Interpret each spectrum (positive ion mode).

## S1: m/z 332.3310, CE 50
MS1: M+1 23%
- + [up to 10%]: 84.081 [C5H10N+]	129.102
- ++ [10 to 30%]: 240.269 [C16H34N+ (C7H8 lost)]
- +++ [over 30%]: 58.065 [C3H8N+]	91.054 [C7H7+]	332.331 [C23H42N+ precursor]
-> The ion is C23H42N+. Confidence 1.00. RT = 13.8 min

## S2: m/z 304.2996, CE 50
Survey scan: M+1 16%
- + [up to 10%]: 70.065 [C4H8N+]
- ++ [10 to 30%]: 212.238 [C14H30N+ (C7H8 lost)]
- +++ [over 30%]: 58.065 [C3H8N+]	91.054 [C7H7+]	304.300 [C21H38N+ precursor]
-> The ion is C21H38N+. Confidence 1.00. RT = 13.8 min

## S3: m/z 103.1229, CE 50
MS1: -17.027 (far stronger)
- + [up to 10%]: 49.930
- ++ [10 to 30%]: 77.038
- +++ [over 30%]: 86.096 [C5H12N+ (NH3 lost)]
-> Likely formula C5H14N2 ([M+H]+, ion C5H15N2+). Confidence 0.95. RT = 13.8 min.
Possible structures for C5H14N2 [M+H]+ (probability): Cadaverine, NCCCCCN: 30% | Dimethylaminopropylamine, CN(C)CCCN: 6% | N-Isopropylethylenediamine, CC(C)NCCN: 4% | none of these: 60%

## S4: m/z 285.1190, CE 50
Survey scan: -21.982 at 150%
- + [up to 10%]: 83.061 [C4H7N2+]	86.060 [C4H8NO+]	94.992
- ++ [10 to 30%]: 70.065 [C4H8N+]	156.077 [C6H10N3O2+]
- +++ [over 30%]: 110.071 [C5H8N3+]
-> Likely formula C11H16N4O5 ([M+H]+, ion C11H17N4O5+). Confidence 0.95. RT = 13.9 min.
Possible structures for C11H16N4O5 [M+H]+ (probability): Glutamylhistidine, NC(CCC(=O)O)C(=O)NC(Cc1c[nH]cn1)C(=O)O: 22% | none of these: 78%

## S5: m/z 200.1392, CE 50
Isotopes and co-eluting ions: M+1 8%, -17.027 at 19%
- + [up to 10%]: 155.118 [C8H15N2O+ (CH3NO lost)]
- ++ [10 to 30%]: 99.055 [C4H7N2O+]	183.113 [C9H15N2O2+ (NH3 lost)]
- +++ [over 30%]: 84.081 [C5H10N+]	129.102 [C6H13N2O+ (C3H5NO lost)]
-> The ion is C9H18N3O2+. Confidence 0.99. RT = 13.9 min

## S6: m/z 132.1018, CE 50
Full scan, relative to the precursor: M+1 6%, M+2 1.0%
- + [up to 10%]: 57.033	69.070 [C5H9+ (CH5NO2 lost)]
- ++ [10 to 30%]: 44.049 [C2H6N+ (C4H8O2 lost)]
- +++ [over 30%]: 86.096 [C5H12N+ (CH2O2 lost)]
-> [M+H]+ of C6H13NO2. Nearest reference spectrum Leucine, CC(C)CC(N)C(=O)O; the fit is partial, so an isomer is as likely. Ambiguous: Norleucine (CCCCC(N)C(=O)O) fits too. RT = 13.9 min

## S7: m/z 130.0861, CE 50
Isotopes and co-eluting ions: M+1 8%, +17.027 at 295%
- ++ [10 to 30%]: 130.086 [C6H12NO2+ precursor]
- +++ [over 30%]: 84.081 [C5H10N+ (CH2O2 lost)]
-> Likely formula C6H11NO2 ([M+H]+, ion C6H12NO2+). Confidence 0.99. RT = 13.9 min.
Possible structures for C6H11NO2 [M+H]+ (probability): Pipecolic acid, O=C(O)C1CCCCN1: 26% | none of these: 74%

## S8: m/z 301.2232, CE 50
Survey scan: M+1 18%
- + [up to 10%]: 56.049 [C3H6N+]	70.065 [C4H8N+]	127.123 [C7H15N2+]	130.086 [C6H12NO2+]	155.118 [C8H15N2O+]	301.223 [C14H29N4O3+ precursor]
- ++ [10 to 30%]: 58.065 [C3H8N+]	173.128 [C8H17N2O2+]
- +++ [over 30%]: 84.081 [C5H10N+]	110.096 [C7H12N+]
-> Likely formula C14H28N4O3 ([M+H]+, ion C14H29N4O3+). Confidence 0.85. RT = 13.9 min

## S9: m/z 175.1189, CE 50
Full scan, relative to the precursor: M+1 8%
- + [up to 10%]: 72.081 [C4H10N+]	84.081	112.076	130.098 [C5H12N3O+ (CH3NO lost)]
- ++ [10 to 30%]: 116.071 [C5H10NO2+ from *CCCC(N)C(=O)O]	175.119 [C6H15N4O2+ precursor]
- +++ [over 30%]: 60.056	70.065 [C4H8N+]
-> Arginine, C6H14N4O2, [M+H]+, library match (level 2). SMILES OC(=O)C(N)CCCNC(=N)N. RT = 13.9 min

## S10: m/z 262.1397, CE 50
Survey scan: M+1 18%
- + [up to 10%]: 74.023 [C2H4NO2+]	108.893
- ++ [10 to 30%]: 129.103 [C6H13N2O+]	130.086 [C6H12NO2+]	147.113 [C6H15N2O2+]
- +++ [over 30%]: 84.081 [C5H10N+]
-> Likely formula C10H19N3O5 ([M+H]+, ion C10H20N3O5+). Confidence 0.99. RT = 13.9 min.
Possible structures for C10H19N3O5 [M+H]+ (probability): Aspartylysine, NCCCCC(NC(=O)CC(N)C(=O)O)C(=O)O: 48% | Alpha-Aspartyl-lysine, NCCCCC(NC(=O)C(N)CC(=O)O)C(=O)O: 3% | none of these: 49%

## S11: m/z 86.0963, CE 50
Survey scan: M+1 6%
- + [up to 10%]: 57.057	58.065 [C3H8N+ (C2H4 lost)]
- ++ [10 to 30%]: 41.038 [C3H5+ (C2H7N lost)]	43.054 [C3H7+ (C2H5N lost)]	69.070 [C5H9+ (NH3 lost)]
- +++ [over 30%]: 44.049 [C2H6N+ (C3H6 lost)]	86.096 [C5H12N+ precursor]
-> The ion is C5H12N+. Possibly formed in the source. Confidence 1.00. RT = 13.9 min

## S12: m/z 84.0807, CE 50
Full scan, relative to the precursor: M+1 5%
- + [up to 10%]: 42.034 [C2H4N+ (C3H6 lost)]	55.054 [C4H7+ (CH3N lost)]	67.054 [C5H7+ (NH3 lost)]
- ++ [10 to 30%]: 56.049 [C3H6N+ (C2H4 lost)]
- +++ [over 30%]: 84.081 [C5H10N+ precursor]
-> The ion is C5H10N+. Confidence 1.00. RT = 13.9 min.
Possible structures (probability): Prolinol, OCC1CCCN1 as [M+H-H2O]+: 14% | piperidin-3-ol, OC1CCCNC1 as [M+H-H2O]+: 10% | Tetrahydropyridine, C1=CNCCC1 as [M+H]+: 5% | none of these: 71%

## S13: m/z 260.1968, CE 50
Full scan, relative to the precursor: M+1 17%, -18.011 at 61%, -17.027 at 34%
- + [up to 10%]: 56.049 [C3H6N+]	69.070 [C5H9+]
- ++ [10 to 30%]: 86.096 [C5H12N+]	129.102 [C6H13N2O+]	130.086 [C6H12NO2+]	147.113 [C6H15N2O2+]
- +++ [over 30%]: 84.081 [C5H10N+]
-> Likely formula C12H25N3O3 ([M+H]+, ion C12H26N3O3+). Confidence 0.98. RT = 13.9 min

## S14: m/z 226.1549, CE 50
- ++ [10 to 30%]: 58.065 [C3H8N+]	84.081 [C5H10N+]	89.005	154.074 [C7H10N2O2+•]	165.009	181.133 [C10H17N2O+ (CH3NO lost)]
- +++ [over 30%]: 70.065 [C4H8N+]	125.071 [C6H9N2O+]	209.128 [C11H17N2O2+ (NH3 lost)]
-> Likely formula C11H19N3O2 ([M+H]+, ion C11H20N3O2+). Likely class: Carboxylic acids and derivatives. Confidence 0.81. RT = 13.9 min.
Possible structures for C11H19N3O2 [M+H]+ (probability): NCCCCC1NC(=O)C2CCCN2C1=O: 30% | none of these: 70%

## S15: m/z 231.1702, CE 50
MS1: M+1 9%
- ++ [10 to 30%]: 56.050 [C3H6N+]	83.049 [C5H7O+]	95.003	132.102 [C6H14NO2+ (C5H9NO lost)]
- +++ [over 30%]: 74.060 [C3H8NO+]	86.096 [C5H12N+]
-> Likely formula C11H22N2O3 ([M+H]+, ion C11H23N2O3+). Confidence 0.95. RT = 13.9 min

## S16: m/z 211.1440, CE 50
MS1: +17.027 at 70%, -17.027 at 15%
- ++ [10 to 30%]: 84.044 [C4H6NO+]	86.096 [C5H12N+]
- +++ [over 30%]: 70.065 [C4H8N+]	72.081 [C4H10N+]	98.060 [C5H8NO+]	211.144 [C11H19N2O2+ precursor]
-> The ion is C11H19N2O2+. Possibly formed in the source. Confidence 1.00. RT = 13.9 min

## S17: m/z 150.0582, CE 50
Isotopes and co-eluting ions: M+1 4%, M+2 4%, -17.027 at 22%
- + [up to 10%]: 74.024 [C2H4NO2+ (C3H8S lost)]	102.055 [C4H8NO2+ (CH4S lost)]
- ++ [10 to 30%]: 87.026 [C4H7S+ (CH5NO2 lost)]	133.032 [C5H9O2S+ (NH3 lost)]
- +++ [over 30%]: 56.049 [C3H6N+ (C2H6O2S lost)]	61.011 [C2H5S+ (C3H7NO2 lost)]	104.053 [C4H10NS+ (CH2O2 lost)]
-> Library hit: Methionine; C5H11NO2S; [M+H]+; CSCCC(N)C(=O)O. RT = 13.9 min

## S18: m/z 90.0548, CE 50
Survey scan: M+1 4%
- + [up to 10%]: 90.055 [C3H8NO2+ precursor]
- +++ [over 30%]: 44.049 [C2H6N+ (CH2O2 lost)]
-> The ion is C3H8NO2+. Confidence 1.00. RT = 13.9 min.
Possible structures for C3H7NO2 [M+H]+ (probability): Alanine, CC(N)C(=O)O: 5% | Sarcosine, CNCC(=O)O: 5% | beta-Alanine, NCCC(=O)O: 4% | none of these: 86%

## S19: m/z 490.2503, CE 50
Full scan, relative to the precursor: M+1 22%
- + [up to 10%]: 72.081 [C4H10N+]	101.107 [C5H13N2+]
- +++ [over 30%]: 84.081 [C5H10N+]	129.102 [C6H13N2O+]
-> The ion is C20H36N5O9+. Confidence 1.00. RT = 13.9 min

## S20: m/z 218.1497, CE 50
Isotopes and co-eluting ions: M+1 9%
- + [up to 10%]: 105.041	130.106	131.108
- ++ [10 to 30%]: 86.088	129.102 [C6H13N2O+ (C3H7NO2 lost)]	130.086 [C6H12NO2+ (C3H8N2O lost)]	131.090	132.091	149.118 [C7H17O3+ (C2H3N3 lost)]
- +++ [over 30%]: 84.081 [C5H10N+]	85.084
-> The ion is C9H20N3O3+. Confidence 0.99. RT = 13.9 min

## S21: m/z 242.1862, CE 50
- ++ [10 to 30%]: 69.070 [C5H9+]	70.065 [C4H8N+]	85.040 [C3H5N2O+]	96.081 [C6H10N+]	110.071 [C5H8N3+]	112.076 [C6H10NO+]	113.107 [C6H13N2+]	129.103 [C6H13N2O+]	135.087	152.142 [C10H18N+ (C2H6N2O2 lost)]	197.165 [C11H21N2O+ (CH3NO lost)]
- +++ [over 30%]: 84.081 [C5H10N+]	86.096 [C5H12N+]	141.103 [C7H13N2O+]	225.159 [C12H21N2O2+ (NH3 lost)]
-> Likely formula C12H23N3O2 ([M+H]+, ion C12H24N3O2+). Confidence 0.73. RT = 13.9 min.
Possible structures for C12H23N3O2 [M+H]+ (probability): 3-(4-aminobutyl)-6-(2-methylpropyl)piperazine-2,5-dione, CC(C)CC1NC(=O)C(CCCCN)NC1=O: 34% | 3-(4-aminobutyl)-6-[(2S)-butan-2-yl]piperazine-2,5-dione, CCC(C)C1NC(=O)C(CCCCN)NC1=O (in silico): 12% | none of these: 54%

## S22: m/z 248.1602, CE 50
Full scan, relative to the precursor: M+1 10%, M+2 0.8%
- + [up to 10%]: 56.049 [C3H6N+]	129.102 [C6H13N2O+]	130.086 [C6H12NO2+]	147.113 [C6H15N2O2+]
- ++ [10 to 30%]: 74.060
- +++ [over 30%]: 84.081 [C5H10N+]
-> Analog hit: Lysyl-serine | NCCCCC(N)C(=O)NC(CO)C(=O)O | [M+H]+ | delta +14.0157 | +CH2. 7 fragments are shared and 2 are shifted. Formula C10H21N3O4, [M+H]+. Reads as one more CH2 (methylated form or homolog). RT = 13.9 min

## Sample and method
Organism: Escherichia coli
Mass spectrometer: Thermo Orbitrap Exploris 240
Strain: clinical isolate
Material: culture supernatant
Dose: 4x MIC
Time: 2 h
Study: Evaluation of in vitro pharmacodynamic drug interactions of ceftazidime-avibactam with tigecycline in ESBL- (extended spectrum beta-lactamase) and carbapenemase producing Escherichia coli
